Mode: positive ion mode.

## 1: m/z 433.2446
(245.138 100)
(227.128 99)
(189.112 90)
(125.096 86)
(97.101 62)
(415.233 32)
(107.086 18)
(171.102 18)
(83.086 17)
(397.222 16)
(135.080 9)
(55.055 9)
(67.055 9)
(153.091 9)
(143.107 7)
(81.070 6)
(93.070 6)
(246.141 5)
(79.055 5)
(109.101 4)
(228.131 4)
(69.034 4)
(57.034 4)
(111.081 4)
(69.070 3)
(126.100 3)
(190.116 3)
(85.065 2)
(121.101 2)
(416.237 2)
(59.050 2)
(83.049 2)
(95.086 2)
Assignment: Tentative composition C21H37O9+. Observed at 4.0 min.

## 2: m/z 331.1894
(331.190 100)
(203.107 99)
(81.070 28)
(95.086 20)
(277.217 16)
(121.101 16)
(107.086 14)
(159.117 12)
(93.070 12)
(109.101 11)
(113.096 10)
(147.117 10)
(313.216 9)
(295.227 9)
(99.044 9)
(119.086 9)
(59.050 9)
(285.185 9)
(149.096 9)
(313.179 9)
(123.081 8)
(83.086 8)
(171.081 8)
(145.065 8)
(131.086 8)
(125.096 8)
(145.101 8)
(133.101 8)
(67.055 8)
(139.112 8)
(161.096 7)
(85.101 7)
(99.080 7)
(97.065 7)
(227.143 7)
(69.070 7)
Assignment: Main product ions: 203.107 C13H15O2+, 159.117 C12H15+, 107.086 C8H11+, 95.086 C7H11+, 93.070 C7H9+, 81.070 C6H9+. Composition C20H27O4+; not identified further. (p = 0.98). Observed at 4.0 min.

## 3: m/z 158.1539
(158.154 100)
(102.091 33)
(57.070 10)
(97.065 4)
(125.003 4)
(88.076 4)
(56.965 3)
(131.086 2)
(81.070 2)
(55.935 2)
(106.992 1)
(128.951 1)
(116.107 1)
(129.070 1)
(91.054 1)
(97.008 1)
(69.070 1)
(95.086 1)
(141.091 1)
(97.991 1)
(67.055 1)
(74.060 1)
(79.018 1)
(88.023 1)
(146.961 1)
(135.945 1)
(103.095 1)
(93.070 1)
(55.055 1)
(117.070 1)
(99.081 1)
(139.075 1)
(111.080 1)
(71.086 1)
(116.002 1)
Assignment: Likely formula C9H19NO ([M+H]+, ion C9H20NO+). (p = 0.97). Observed at 4.0 min.

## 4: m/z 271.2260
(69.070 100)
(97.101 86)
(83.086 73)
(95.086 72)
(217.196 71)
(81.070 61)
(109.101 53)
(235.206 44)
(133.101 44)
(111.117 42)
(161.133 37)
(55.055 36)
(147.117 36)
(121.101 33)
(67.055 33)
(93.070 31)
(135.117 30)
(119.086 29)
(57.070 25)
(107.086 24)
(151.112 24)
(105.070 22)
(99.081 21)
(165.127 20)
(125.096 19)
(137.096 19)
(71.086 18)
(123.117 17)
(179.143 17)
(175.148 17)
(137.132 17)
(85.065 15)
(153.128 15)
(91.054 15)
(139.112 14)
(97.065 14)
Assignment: Assigned ions: 217.196 C16H25+, 97.101 C7H13+, 95.086 C7H11+, 83.086 C6H11+, 81.070 C6H9+, 69.070 C5H9+. Level 3: related to the [M+H]+ ion of 16-hydroxypalmitic acid, O=C(O)CCCCCCCCCCCCCCCO, with -H2 (-2.0157 Da). Ion C16H31O3+, neutral C16H30O3. Probably two fewer hydrogens (one more ring or double bond); the site is not known. The formula is firmer than the structure. Observed at 4.0 min.

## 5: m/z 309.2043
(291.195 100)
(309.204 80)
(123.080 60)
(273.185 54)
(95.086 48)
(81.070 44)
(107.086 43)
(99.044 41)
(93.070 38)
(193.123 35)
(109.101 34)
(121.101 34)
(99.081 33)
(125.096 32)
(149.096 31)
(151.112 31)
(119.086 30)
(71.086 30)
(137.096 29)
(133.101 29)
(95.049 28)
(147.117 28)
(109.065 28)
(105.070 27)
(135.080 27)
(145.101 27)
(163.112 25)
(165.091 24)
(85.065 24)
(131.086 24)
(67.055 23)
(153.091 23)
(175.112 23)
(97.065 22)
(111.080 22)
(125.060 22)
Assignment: No confident match or formula. Observed at 4.0 min.

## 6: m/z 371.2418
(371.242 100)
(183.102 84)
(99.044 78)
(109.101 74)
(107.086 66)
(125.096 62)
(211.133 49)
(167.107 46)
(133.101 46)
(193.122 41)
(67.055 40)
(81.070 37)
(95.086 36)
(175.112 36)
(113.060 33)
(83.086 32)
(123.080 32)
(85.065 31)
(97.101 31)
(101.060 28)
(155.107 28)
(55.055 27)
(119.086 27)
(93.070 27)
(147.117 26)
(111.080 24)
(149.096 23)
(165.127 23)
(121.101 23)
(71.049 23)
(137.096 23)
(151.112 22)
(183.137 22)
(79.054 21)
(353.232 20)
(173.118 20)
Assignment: Tentative composition C20H35O6+. (p = 0.70). Observed at 4.0 min.

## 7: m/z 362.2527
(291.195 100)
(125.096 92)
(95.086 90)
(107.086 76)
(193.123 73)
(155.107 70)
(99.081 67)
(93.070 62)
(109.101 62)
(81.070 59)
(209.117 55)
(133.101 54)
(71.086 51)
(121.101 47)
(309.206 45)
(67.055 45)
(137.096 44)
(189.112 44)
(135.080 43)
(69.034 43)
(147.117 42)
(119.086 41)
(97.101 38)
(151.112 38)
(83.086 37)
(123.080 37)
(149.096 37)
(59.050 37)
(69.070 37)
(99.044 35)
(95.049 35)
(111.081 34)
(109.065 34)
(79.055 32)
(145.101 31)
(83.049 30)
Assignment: Main product ions: 291.195 C18H27O3+, 193.123 C12H17O2+, 107.086 C8H11+, 95.086 C7H11+. Likely formula C18H32O6 ([M+NH4]+, ion C18H36NO6+). (p = 0.97). Observed at 4.0 min.

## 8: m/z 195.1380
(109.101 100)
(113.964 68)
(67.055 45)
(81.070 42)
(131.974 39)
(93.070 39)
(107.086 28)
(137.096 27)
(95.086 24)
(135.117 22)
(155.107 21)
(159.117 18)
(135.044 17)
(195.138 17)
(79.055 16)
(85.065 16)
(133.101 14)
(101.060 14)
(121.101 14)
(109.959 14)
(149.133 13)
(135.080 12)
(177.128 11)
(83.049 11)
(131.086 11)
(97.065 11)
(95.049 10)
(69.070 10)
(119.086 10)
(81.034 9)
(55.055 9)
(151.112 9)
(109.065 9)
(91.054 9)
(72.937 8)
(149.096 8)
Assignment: Composition C12H19O2+; not identified further. (p = 1.00). Observed at 4.1 min.

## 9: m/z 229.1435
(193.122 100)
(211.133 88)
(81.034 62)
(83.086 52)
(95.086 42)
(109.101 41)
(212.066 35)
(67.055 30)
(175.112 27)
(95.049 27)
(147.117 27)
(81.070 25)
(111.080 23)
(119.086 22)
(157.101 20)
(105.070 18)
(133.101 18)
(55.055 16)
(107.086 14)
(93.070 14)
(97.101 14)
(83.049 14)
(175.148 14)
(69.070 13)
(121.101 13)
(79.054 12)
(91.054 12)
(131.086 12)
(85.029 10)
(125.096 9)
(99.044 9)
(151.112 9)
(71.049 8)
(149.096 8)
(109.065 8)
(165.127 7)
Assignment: Likely formula C12H20O4 ([M+H]+, ion C12H21O4+). (p = 0.98). Observed at 4.1 min.
Chance of each structure for C12H20O4 [M+H]+: 9,12-Dioxo-dodecanoic acid, O=CCCC(=O)CCCCCCCC(=O)O 18% | 7-(3-hydroxy-6-oxabicyclo[3.1.0]hexan-2-yl)heptanoic acid, O=C(O)CCCCCCC1C(O)CC2OC21 4% | something else 78%

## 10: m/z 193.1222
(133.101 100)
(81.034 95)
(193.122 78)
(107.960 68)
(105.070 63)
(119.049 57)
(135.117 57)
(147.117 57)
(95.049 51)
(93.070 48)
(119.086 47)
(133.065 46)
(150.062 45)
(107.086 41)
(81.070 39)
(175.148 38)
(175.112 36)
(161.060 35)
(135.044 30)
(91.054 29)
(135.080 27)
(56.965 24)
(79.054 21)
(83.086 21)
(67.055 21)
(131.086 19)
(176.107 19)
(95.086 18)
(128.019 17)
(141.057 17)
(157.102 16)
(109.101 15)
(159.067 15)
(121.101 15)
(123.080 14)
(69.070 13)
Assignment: Composition C12H17O2+; not identified further. (p = 0.99). Observed at 4.1 min.

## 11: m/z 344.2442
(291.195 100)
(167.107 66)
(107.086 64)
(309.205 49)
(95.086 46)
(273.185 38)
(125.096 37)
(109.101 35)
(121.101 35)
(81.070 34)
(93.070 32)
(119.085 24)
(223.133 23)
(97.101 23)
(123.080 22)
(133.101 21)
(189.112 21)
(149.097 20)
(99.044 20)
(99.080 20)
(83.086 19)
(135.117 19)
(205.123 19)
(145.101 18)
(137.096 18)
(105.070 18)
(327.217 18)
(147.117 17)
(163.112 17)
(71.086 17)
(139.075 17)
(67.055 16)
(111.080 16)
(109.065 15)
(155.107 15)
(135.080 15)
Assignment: Likely formula C18H30O5 ([M+NH4]+, ion C18H34NO5+). (p = 0.97). Observed at 4.1 min.

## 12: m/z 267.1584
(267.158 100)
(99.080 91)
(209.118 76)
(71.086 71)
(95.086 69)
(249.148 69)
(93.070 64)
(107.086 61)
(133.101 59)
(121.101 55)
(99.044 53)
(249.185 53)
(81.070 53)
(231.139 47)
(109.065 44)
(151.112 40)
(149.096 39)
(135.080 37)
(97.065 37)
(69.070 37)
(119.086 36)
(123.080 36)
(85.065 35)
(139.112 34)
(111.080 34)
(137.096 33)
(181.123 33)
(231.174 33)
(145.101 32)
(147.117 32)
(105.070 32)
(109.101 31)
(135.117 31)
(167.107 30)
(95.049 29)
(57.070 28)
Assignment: Composition C15H23O4+; not identified further. (p = 1.00). Observed at 4.1 min.

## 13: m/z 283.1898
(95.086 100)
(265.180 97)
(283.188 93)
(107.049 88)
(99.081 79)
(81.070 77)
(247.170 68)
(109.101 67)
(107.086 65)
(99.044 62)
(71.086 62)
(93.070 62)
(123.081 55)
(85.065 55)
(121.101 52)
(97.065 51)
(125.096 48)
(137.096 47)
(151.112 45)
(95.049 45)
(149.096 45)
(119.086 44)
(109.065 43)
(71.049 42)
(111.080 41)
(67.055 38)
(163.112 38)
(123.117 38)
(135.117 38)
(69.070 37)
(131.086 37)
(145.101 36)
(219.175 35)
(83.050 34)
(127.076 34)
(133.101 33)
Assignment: No confident match or formula. Observed at 4.1 min.

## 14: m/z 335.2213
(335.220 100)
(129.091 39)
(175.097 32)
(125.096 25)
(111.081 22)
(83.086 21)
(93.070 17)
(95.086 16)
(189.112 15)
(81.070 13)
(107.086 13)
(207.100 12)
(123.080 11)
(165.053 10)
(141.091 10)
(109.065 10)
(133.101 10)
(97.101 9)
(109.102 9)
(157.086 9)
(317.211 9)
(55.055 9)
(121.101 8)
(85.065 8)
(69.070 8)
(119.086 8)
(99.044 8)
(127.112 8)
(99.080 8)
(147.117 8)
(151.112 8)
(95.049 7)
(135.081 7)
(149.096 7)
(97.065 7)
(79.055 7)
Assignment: Tentative composition C20H31O4+. (p = 0.64). Observed at 4.1 min.

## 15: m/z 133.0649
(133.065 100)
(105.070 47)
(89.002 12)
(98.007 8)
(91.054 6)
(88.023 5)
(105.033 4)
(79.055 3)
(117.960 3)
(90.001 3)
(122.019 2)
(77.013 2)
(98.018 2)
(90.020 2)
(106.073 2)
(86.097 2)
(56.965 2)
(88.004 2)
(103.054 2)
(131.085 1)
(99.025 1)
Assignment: Composition C9H9O+; not identified further. (p = 1.00). Observed at 4.1 min.

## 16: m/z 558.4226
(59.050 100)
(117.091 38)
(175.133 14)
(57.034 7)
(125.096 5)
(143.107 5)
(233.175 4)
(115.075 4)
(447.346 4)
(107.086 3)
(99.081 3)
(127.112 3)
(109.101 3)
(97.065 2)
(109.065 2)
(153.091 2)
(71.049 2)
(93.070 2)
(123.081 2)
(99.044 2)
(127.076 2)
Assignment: PPG (9), CC(O)COC(C)COC(C)COC(C)COC(C)COC(C)COC(C)COC(C)COC(C)CO; C27H56O10, [M+NH4]+. No standard was run. (p = 0.91). Observed at 4.2 min.
Chance of each structure for C27H56O10 [M+NH4]+: PPG (9), CC(O)COC(C)COC(C)COC(C)COC(C)COC(C)COC(C)COC(C)COC(C)CO 91% | something else 9%

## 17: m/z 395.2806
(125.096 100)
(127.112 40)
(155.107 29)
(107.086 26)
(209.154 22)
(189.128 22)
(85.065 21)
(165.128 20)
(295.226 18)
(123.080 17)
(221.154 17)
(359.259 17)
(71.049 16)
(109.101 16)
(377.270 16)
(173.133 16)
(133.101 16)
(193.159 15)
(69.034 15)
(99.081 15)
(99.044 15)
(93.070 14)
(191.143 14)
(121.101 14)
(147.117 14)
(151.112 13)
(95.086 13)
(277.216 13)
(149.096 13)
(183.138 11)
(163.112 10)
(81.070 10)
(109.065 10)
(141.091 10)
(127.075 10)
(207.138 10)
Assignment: Peaks explained: 209.154 C13H21O2+, 155.107 C9H15O2+, 127.112 C8H15O+, 107.086 C8H11+. Composition C23H39O5+; not identified further. (p = 0.98). Observed at 4.2 min.

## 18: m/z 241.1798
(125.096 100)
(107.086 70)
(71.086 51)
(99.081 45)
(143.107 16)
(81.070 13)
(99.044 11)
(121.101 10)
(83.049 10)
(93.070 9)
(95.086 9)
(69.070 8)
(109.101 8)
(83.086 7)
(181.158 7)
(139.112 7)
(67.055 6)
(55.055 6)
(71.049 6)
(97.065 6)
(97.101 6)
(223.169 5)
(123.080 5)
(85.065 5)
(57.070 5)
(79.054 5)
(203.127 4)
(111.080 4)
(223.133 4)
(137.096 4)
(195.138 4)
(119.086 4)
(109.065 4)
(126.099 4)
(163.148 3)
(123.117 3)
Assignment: Level 3: related to FA 18:3;O, with -C4H6 (-54.0470 Da). That gives C14H24O3 ([M+H]+). The link is tentative. Observed at 4.2 min.

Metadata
Organism: Homo sapiens
Mass spectrometer: Q Exactive
Extract: ethanol-water (9:1)
Method: C18 positive ESI, Q Exactive
Material: vagina
Clinical group: healthy
Title: Amerindians UrbanizationGradient
Keywords: feces, urine, skin, urban
Repository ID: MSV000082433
